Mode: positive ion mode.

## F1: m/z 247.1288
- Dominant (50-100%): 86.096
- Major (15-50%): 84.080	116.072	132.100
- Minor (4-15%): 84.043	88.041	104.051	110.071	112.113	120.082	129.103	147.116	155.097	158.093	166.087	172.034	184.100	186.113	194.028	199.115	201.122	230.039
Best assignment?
The ion is C10H19N2O5+. Likely class: Carboxylic acids and derivatives. Possibly formed in the source. Estimated probability 0.98. Retention 1.6 min.
Fragment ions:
  84.080: C5H10N+
  86.096: C5H12N+
  112.113: C7H14N+
  166.087: C9H12NO2+ (CH7NO3 lost)
  201.122: C9H17N2O3+ (CH2O2 lost)

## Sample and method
Mass spectrometer: maXis
Run details: time: 72 h anaerobic incubation; medium: reinforced clostridial medium with bile salts; run type: medium control; strain: Propionibacterium acnes HL030PA2; extract: methanol; method: polar C18 reverse phase, positive ESI, maXis Q-ToF
Title: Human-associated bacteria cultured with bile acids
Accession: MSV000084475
